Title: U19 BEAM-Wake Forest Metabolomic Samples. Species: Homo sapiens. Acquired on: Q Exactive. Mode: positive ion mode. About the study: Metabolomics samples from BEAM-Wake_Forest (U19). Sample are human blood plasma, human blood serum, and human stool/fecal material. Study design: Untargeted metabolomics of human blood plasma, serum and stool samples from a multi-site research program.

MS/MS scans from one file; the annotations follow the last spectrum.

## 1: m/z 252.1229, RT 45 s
m/z:80.0497; rel:25; ion:C5H6N+
m/z:87.0441; rel:24; ion:C4H7O2+
m/z:101.0597; rel:13; ion:C5H9O2+
m/z:123.0443; rel:18; ion:C7H7O2+
m/z:152.0707; rel:14; ion:C8H10NO2+
m/z:161.0597; rel:14; ion:C10H9O2+ loss of C3H9NO2
m/z:191.0815; rel:10
m/z:206.0816; rel:28; ion:C11H12NO3+ loss of C2H6O
m/z:207.0657; rel:15; ion:C11H11O4+ loss of C2H7N
m/z:208.0973; rel:16; ion:C11H14NO3+ loss of C2H4O
m/z:211.9408; rel:11
m/z:234.1126; rel:26; ion:C13H16NO3+ loss of H2O
m/z:236.0917; rel:13; ion:C12H14NO4+ loss of CH4
m/z:252.1231; rel:100; ion:C13H18NO4+ (precursor)
## 2: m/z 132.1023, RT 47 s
m/z:69.0339; rel:4
m/z:69.0702; rel:10; ion:C5H9+ loss of CH5NO2
m/z:71.0495; rel:4; ion:C4H7O+ loss of C2H7NO
m/z:72.9374; rel:34
m/z:85.0649; rel:7; ion:C5H9O+ loss of CH5NO
m/z:86.0965; rel:100; ion:C5H12N+ loss of CH2O2
m/z:87.0999; rel:6
m/z:88.0044; rel:7
m/z:90.9477; rel:12
m/z:97.0284; rel:5
m/z:113.9639; rel:31
m/z:122.0195; rel:3
m/z:132.1026; rel:4; ion:C6H14NO2+ (precursor)
## 3: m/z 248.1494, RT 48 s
m/z:85.0649; rel:45; ion:C5H9O+
m/z:100.0758; rel:39
m/z:109.0651; rel:64; ion:C7H9O+
m/z:127.0755; rel:42; ion:C7H11O2+
m/z:142.0865; rel:42
m/z:155.1069; rel:100; ion:C9H15O2+ loss of C2H7NO3
m/z:156.1020; rel:95; ion:C8H14NO2+ loss of C3H8O3
m/z:167.1068; rel:92; ion:C10H15O2+ loss of CH7NO3
m/z:184.0976; rel:46; ion:C9H14NO3+ loss of C2H8O2
m/z:185.1176; rel:95; ion:C10H17O3+ loss of CH5NO2
m/z:195.1024; rel:38; ion:C11H15O3+ loss of 2 H2O + NH3
m/z:197.1178; rel:47
m/z:202.1080; rel:36; ion:C9H16NO4+ loss of C2H6O
m/z:224.9277; rel:33
## 4: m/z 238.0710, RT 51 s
m/z:89.0598; rel:30
m/z:101.0598; rel:26; ion:C5H9O2+
m/z:105.0337; rel:14; ion:C7H5O+
m/z:133.0864; rel:13
m/z:137.1078; rel:18
m/z:138.0554; rel:18; ion:C7H8NO2+
m/z:163.0754; rel:12; ion:C10H11O2+ loss of CHNO3
m/z:164.0707; rel:14; ion:C9H10NO2+ loss of C2H2O3
m/z:170.9143; rel:12
m/z:192.0659; rel:100; ion:C10H10NO3+ loss of CH2O2
m/z:192.1023; rel:29
m/z:193.9307; rel:22
m/z:220.0974; rel:12
m/z:238.0712; rel:30; ion:C11H12NO5+ (precursor)
## 5: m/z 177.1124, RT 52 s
m/z:73.0287; rel:8; ion:C3H5O2+
m/z:81.0701; rel:8; ion:C6H9+ loss of C2H8O4
m/z:95.0855; rel:12; ion:C7H11+ loss of CH6O4
m/z:97.0649; rel:100; ion:C6H9O+ loss of C2H8O3
m/z:98.0682; rel:7
m/z:123.0807; rel:15; ion:C8H11O+ loss of 3 H2O
m/z:128.9510; rel:29
m/z:131.9746; rel:11
m/z:135.9458; rel:9
m/z:141.0914; rel:71; ion:C8H13O2+ loss of 2 H2O
m/z:142.0948; rel:9
m/z:143.0705; rel:8; ion:C7H11O3+ loss of CH6O
m/z:154.9419; rel:14
m/z:172.9526; rel:23
## 6: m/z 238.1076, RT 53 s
m/z:55.0547; rel:24; ion:C4H7+
m/z:59.0496; rel:18; ion:C3H7O+
m/z:89.0598; rel:100; ion:C4H9O2+
m/z:101.0598; rel:56; ion:C5H9O2+
m/z:105.0337; rel:23; ion:C7H5O+
m/z:121.0650; rel:19; ion:C8H9O+
m/z:133.0863; rel:42; ion:C6H13O3+
m/z:137.1078; rel:40
m/z:138.0554; rel:29; ion:C7H8NO2+
m/z:163.0753; rel:20; ion:C10H11O2+ loss of C2H5NO2
m/z:192.0659; rel:99; ion:C10H10NO3+ loss of C2H6O
m/z:192.1022; rel:39; ion:C11H14NO2+ loss of CH2O2
m/z:193.9305; rel:34
m/z:238.1076; rel:66; ion:C12H16NO4+ (precursor)
## 7: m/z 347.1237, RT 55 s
m/z:72.0810; rel:5; ion:C4H10N+
m/z:118.0866; rel:6; ion:C5H12NO2+
m/z:167.0816; rel:100; ion:C8H11N2O2+
m/z:168.0849; rel:9
m/z:189.0873; rel:5; ion:C7H13N2O4+
m/z:217.0823; rel:6; ion:C8H13N2O5+
m/z:247.1441; rel:4; ion:C14H19N2O2+ loss of C3O4
m/z:250.8804; rel:5
m/z:258.1125; rel:18; ion:C15H16NO3+ loss of C2H3NO3
m/z:268.8910; rel:13
m/z:273.1236; rel:4; ion:C15H17N2O3+ loss of C2H2O3
m/z:275.1389; rel:5; ion:C15H19N2O3+ loss of C2O3
m/z:313.0707; rel:13
m/z:347.1234; rel:10; ion:C17H19N2O6+ (precursor)
## 8: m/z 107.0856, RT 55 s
m/z:65.0390; rel:9; ion:C5H5+ loss of C3H6
m/z:67.0546; rel:8; ion:C5H7+ loss of C3H4
m/z:79.0544; rel:84; ion:C6H7+ loss of C2H4
m/z:80.0578; rel:5
m/z:86.0065; rel:4
m/z:91.0543; rel:100; ion:C7H7+ loss of CH4
m/z:92.0576; rel:8
m/z:95.0492; rel:6
m/z:105.0700; rel:40
m/z:107.0856; rel:82; ion:C8H11+ (precursor)
## 9: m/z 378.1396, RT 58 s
m/z:85.0285; rel:10; ion:C4H5O2+
m/z:95.0492; rel:6; ion:C6H7O+
m/z:97.0285; rel:4; ion:C5H5O2+
m/z:123.0443; rel:13; ion:C7H7O2+
m/z:127.0392; rel:3
m/z:140.0472; rel:53; ion:C7H8O3+•
m/z:141.0505; rel:4
m/z:145.0500; rel:3
m/z:155.0704; rel:72; ion:C8H11O3+
m/z:156.0737; rel:7
m/z:180.0869; rel:6; ion:C6H14NO5+
m/z:181.0498; rel:8; ion:C9H9O4+
m/z:199.0606; rel:100; ion:C9H11O5+
m/z:200.0639; rel:10
## 10: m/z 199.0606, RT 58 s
m/z:85.0285; rel:20; ion:C4H5O2+
m/z:95.0492; rel:43; ion:C6H7O+
m/z:99.0441; rel:9; ion:C5H7O2+
m/z:123.0443; rel:25; ion:C7H7O2+ loss of C2H4O3
m/z:127.0393; rel:11; ion:C6H7O3+ loss of C3H4O2
m/z:128.9510; rel:16
m/z:137.0602; rel:11; ion:C8H9O2+ loss of CH2O3
m/z:140.0472; rel:100; ion:C7H8O3+•
m/z:154.0865; rel:14
m/z:155.0704; rel:30; ion:C8H11O3+ loss of CO2
m/z:164.0707; rel:11
m/z:165.0548; rel:14
m/z:182.0817; rel:10
m/z:183.0655; rel:11
## 11: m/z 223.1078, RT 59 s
m/z:59.0496; rel:7
m/z:101.0598; rel:8
m/z:120.0810; rel:100; ion:C8H10N+
m/z:121.0843; rel:9
m/z:124.0761; rel:7
m/z:141.9587; rel:5
m/z:155.9750; rel:7
m/z:161.1074; rel:12
m/z:166.0864; rel:62; ion:C9H12NO2+ loss of C2H3NO
m/z:167.0897; rel:7
m/z:177.1025; rel:21; ion:C10H13N2O+ loss of CH2O2
m/z:197.0928; rel:5
m/z:200.9729; rel:5
m/z:207.1131; rel:35
## 12: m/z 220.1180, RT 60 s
m/z:55.0547; rel:30; ion:C4H7+
m/z:87.0442; rel:30; ion:C4H7O2+
m/z:101.0598; rel:54; ion:C5H9O2+
m/z:120.0810; rel:94
m/z:125.0600; rel:34; ion:C7H9O2+ loss of C2H9NO3
m/z:139.0757; rel:99; ion:C8H11O2+ loss of CH7NO3
m/z:141.0550; rel:40; ion:C7H9O3+ loss of C2H9NO2
m/z:157.0860; rel:36; ion:C8H13O3+ loss of CH5NO2
m/z:167.0705; rel:57; ion:C9H11O3+ loss of 2 H2O + NH3
m/z:167.1069; rel:30
m/z:176.0708; rel:90
m/z:185.0812; rel:100; ion:C9H13O4+ loss of H2O + NH3
m/z:194.0814; rel:26
m/z:203.0921; rel:25; ion:C9H15O5+ loss of NH3

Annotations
1 (252.1229): Composition C13H18NO4+; not identified further.
Ranked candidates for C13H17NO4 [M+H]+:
  CCC(C)N1CC23C=CC(O2)C(C(=O)O)C3C1=O (7%)
  Lecanicilliumin D, CC(C)=C1NC(=O)C(O)(C2C=COC(C)C2)C1=O (6%)
  not listed (87%)
2 (132.1023): Likely formula C6H13NO2 ([M+H]+, ion C6H14NO2+).
Ranked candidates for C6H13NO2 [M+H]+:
  Leucine, CC(C)CC(N)C(=O)O (11%)
  Isoleucine, CCC(C)C(N)C(=O)O (11%)
  Norleucine, CCCCC(N)C(=O)O (5%)
  not listed (73%)
3 (248.1494): Composition C11H22NO5+; not identified further.
4 (238.0710): Likely formula C11H11NO5 ([M+H]+, ion C11H12NO5+).
5 (177.1124): Likely formula C8H16O4 ([M+H]+, ion C8H17O4+).
Ranked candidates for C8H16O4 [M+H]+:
  CC(O)C1(O)CCC(O)OC1C (in silico) (18%)
  2,3-Dihydropyrenophorolic acid, CC(O)CCC(O)CCC(=O)O (4%)
  not listed (78%)
6 (238.1076): Likely formula C12H15NO4 ([M+H]+, ion C12H16NO4+).
7 (347.1237): Likely formula C17H18N2O6 ([M+H]+, ion C17H19N2O6+).
8 (107.0856): Composition C8H11+; not identified further.
9 (378.1396): Glucosyringic acid, COc1cc(C(=O)O)cc(OC)c1OC1OC(CO)C(O)C(O)C1O or a close isomer (C15H20O10, [M+NH4]+).
Ranked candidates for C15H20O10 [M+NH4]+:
  Glucosyringic acid, COc1cc(C(=O)O)cc(OC)c1OC1OC(CO)C(O)C(O)C1O (40%)
  Benzoic acid + 1O, 2MeO, O-Hex, COc1cc(C(=O)OC2OC(CO)C(O)C(O)C2O)cc(OC)c1O (12%)
  not listed (48%)
10 (199.0606): Likely formula C9H10O5 ([M+H]+, ion C9H11O5+).
Ranked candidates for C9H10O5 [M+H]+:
  Syringic acid, COc1cc(C(=O)O)cc(OC)c1O (15%)
  3-Hydroxy-4,5-dimethoxybenzoic acid, COc1cc(C(=O)O)cc(O)c1OC (10%)
  not listed (75%)
11 (223.1078): Formula C11H14N2O3, ion [M+H]+. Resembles Glycyl-L-phenylalanine (C(c1ccccc1)C(NC(=O)CN)C(=O)O) but not peak for peak; possibly an isomer.
12 (220.1180): Composition C9H18NO5+; not identified further.
